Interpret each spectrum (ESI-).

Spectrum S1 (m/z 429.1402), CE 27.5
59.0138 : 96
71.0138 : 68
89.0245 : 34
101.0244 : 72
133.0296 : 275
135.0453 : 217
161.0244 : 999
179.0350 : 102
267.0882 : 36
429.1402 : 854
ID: Likely formula C19H26O11 ([M-H]-, ion C19H25O11-). Likely class: Fatty Acyls.

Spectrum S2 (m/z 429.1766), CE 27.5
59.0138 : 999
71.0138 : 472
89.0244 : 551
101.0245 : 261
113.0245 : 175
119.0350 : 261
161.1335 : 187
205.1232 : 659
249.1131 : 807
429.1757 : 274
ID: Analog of 12:4+3O fatty acyl hexoside (O=C(O)CC1CCC(=O)C1CC=CCCOC1OC(CO)C(O)C(O)C1O); mass difference +42.0106, +C2H2O. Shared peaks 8, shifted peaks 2. Likely C20H30O10, observed as [M-H]-. Suggests an acetyl group added. The link is tentative. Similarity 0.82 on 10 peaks.

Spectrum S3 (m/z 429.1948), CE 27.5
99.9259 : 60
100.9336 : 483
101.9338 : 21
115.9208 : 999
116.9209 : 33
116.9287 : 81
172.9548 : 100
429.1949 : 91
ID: Not annotated.

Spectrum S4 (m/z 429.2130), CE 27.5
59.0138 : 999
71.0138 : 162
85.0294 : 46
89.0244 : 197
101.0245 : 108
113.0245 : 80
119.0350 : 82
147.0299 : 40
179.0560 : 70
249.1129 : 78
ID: Likely formula C21H34O9 ([M-H]-, ion C21H33O9-).

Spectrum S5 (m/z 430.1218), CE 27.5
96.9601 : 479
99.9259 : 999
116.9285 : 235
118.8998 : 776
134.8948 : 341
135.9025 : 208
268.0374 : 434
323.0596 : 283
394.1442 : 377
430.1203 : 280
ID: No confident match or formula.

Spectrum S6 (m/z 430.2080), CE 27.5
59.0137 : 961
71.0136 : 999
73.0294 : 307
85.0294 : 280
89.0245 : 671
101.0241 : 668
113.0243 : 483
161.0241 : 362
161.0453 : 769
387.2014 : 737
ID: Ion formula C20H32NO9-; adduct and structure open.

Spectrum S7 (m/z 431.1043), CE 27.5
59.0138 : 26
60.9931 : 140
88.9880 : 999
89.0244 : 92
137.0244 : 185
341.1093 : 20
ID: Precursor ion composition C14H23O15-; no structure assigned.

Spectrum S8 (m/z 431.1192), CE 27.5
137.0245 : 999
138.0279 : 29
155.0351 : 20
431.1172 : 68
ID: Likely formula C18H24O12 ([M-H]-, ion C18H23O12-). Likely class: Organooxygen compounds.

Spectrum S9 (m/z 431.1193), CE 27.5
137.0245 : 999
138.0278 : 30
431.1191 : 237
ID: Likely formula C18H24O12 ([M-H]-, ion C18H23O12-). Likely class: Organooxygen compounds.

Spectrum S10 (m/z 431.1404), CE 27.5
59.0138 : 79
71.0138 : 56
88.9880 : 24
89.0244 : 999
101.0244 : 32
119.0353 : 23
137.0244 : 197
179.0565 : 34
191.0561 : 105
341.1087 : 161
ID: Tentative composition C15H27O14-.

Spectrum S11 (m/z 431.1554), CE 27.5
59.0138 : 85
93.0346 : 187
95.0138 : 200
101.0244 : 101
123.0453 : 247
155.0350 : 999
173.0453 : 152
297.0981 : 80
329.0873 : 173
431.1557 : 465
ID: Ion formula C19H27O11-; adduct and structure open.

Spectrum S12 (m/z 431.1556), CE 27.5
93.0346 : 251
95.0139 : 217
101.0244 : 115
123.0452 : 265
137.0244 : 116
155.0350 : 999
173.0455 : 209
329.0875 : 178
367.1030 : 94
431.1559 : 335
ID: Ion formula C19H27O11-; adduct and structure open.

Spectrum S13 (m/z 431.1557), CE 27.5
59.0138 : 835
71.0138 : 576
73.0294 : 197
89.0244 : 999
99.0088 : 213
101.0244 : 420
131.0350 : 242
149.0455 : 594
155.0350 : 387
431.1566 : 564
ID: Tentative: osmanthuside H (C19H28O11, [M-H]-), OCC1(O)COC(OCC2OC(OCCc3ccc(O)cc3)C(O)C(O)C2O)C1O, or a close isomer. Compound class: Organooxygen compounds.

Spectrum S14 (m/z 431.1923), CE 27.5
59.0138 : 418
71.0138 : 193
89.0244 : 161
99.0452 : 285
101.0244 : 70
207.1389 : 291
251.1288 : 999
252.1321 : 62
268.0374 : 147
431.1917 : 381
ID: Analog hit: 12:4+3O fatty acyl hexoside | O=C(O)CC1CCC(=O)C1CC=CCCOC1OC(CO)C(O)C(O)C1O | [M-H]- | delta +44.0262 | +C2H4O. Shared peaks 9, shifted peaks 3. Ion C20H31O10-, neutral C20H32O10. The scaffold is a hypothesis.

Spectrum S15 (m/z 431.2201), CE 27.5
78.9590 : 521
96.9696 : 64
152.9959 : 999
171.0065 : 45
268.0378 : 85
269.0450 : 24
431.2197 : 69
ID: [M-H]- of LPA 18:3, C21H37O7P.

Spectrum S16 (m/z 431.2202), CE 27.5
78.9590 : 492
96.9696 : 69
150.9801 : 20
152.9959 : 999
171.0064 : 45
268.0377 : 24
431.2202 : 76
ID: [M-H]- of LPA 18:3, C21H37O7P.

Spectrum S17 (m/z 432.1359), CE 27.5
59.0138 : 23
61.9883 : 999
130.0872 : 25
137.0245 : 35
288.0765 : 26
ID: Not annotated.

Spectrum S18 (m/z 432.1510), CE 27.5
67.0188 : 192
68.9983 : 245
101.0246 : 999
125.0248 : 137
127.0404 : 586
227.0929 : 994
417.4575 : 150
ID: Best formula C18H27NO11 as [M-H]-; not identified further.

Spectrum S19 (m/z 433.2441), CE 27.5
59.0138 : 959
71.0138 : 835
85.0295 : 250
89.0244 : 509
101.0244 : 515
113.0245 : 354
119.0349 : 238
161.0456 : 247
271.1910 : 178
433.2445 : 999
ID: Level 3: related to the [M-H]- ion of a known compound, CC(O)C=CC1C(C)C(OC2OC(CO)C(O)C(O)C2O)C(O)CC1(C)C, with +C2H4O (+44.0262 Da). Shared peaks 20, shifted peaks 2. Formula C21H38O9, [M-H]-. The link is tentative.

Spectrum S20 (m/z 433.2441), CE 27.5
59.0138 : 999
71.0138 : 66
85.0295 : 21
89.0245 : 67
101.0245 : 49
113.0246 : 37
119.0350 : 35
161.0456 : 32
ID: Ion formula C21H37O9-; adduct and structure open.

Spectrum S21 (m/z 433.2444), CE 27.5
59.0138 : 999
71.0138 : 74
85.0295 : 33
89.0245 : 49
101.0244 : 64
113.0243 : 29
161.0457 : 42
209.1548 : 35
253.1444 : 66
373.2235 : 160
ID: Ion formula C21H37O9-; adduct and structure open.

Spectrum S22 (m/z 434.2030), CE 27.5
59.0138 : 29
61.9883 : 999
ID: Level 4: C19H32NO10-.

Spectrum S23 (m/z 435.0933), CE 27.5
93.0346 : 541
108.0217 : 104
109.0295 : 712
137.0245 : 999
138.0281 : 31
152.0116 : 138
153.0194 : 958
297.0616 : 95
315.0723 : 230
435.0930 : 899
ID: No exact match. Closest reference: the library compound, COc1cc(C(=O)O)ccc1OC1OC(COC(=O)c2ccc(O)c(O)c2)C(O)C(O)C1O ([M-H]- 465.1038), shifted by -30.0106 (-CH2O). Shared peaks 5, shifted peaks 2. So [M-H]- of C20H20O11. Treat the relationship as a lead only. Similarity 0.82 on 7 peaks.

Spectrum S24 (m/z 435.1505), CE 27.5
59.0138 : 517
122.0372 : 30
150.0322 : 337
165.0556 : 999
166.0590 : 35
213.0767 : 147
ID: Ion formula C18H27O12-; adduct and structure open. Likely class: Organooxygen compounds.

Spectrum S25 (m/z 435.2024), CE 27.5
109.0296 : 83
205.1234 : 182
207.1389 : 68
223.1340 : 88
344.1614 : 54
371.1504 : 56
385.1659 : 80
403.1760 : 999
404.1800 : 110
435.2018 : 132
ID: Likely formula C23H32O8 ([M-H]-, ion C23H31O8-).

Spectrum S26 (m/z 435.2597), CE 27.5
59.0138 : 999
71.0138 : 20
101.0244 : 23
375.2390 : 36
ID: Tentative composition C21H39O9-.

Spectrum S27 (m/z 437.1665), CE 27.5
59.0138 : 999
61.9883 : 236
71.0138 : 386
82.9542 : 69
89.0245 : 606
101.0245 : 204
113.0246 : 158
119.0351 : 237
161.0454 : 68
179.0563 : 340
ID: Ion formula C18H29O12-; adduct and structure open.

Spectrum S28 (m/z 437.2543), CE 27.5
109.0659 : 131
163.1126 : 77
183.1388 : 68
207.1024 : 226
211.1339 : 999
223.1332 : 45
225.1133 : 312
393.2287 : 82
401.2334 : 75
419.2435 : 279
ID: Ion formula C24H37O7-; adduct and structure open.

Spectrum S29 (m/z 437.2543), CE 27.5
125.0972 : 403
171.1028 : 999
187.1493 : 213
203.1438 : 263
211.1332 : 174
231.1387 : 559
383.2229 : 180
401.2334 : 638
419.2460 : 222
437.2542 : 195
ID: Ion formula C24H37O7-; adduct and structure open.

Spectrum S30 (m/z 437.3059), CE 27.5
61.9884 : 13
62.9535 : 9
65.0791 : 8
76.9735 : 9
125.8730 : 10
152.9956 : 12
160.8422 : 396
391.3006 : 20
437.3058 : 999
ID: Unknown.

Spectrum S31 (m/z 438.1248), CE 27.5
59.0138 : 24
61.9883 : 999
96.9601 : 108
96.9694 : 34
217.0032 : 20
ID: No annotation.

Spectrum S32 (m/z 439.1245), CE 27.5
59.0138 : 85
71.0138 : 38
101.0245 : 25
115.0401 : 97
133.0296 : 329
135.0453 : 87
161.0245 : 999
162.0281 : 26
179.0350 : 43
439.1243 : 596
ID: Likely formula C20H24O11 ([M-H]-, ion C20H23O11-). Likely class: Cinnamic acids and derivatives.

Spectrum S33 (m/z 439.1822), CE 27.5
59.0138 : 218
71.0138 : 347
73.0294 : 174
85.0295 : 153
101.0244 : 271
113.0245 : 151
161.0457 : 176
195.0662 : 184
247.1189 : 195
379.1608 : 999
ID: Ion formula C18H31O12-; adduct and structure open.

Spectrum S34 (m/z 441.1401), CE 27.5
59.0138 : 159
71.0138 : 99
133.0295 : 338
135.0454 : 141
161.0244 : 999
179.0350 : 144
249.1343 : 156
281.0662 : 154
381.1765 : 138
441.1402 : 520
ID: Likely formula C20H26O11 ([M-H]-, ion C20H25O11-). Likely class: Fatty Acyls.

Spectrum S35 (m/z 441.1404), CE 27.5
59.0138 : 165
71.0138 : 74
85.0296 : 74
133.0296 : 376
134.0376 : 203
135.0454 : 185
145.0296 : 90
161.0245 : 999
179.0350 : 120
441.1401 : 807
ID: Likely formula C20H26O11 ([M-H]-, ion C20H25O11-). Likely class: Fatty Acyls.

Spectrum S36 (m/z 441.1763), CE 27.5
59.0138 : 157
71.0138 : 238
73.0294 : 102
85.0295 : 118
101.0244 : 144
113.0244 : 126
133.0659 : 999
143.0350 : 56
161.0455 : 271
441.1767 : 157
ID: Likely formula C21H30O10 ([M-H]-, ion C21H29O10-).

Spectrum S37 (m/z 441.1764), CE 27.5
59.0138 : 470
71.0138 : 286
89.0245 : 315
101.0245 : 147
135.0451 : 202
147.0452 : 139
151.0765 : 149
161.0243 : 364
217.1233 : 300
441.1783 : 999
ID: Likely formula C21H30O10 ([M-H]-, ion C21H29O10-).

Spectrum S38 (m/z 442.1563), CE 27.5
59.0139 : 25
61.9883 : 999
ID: Precursor ion composition C16H28NO13-; no structure assigned.
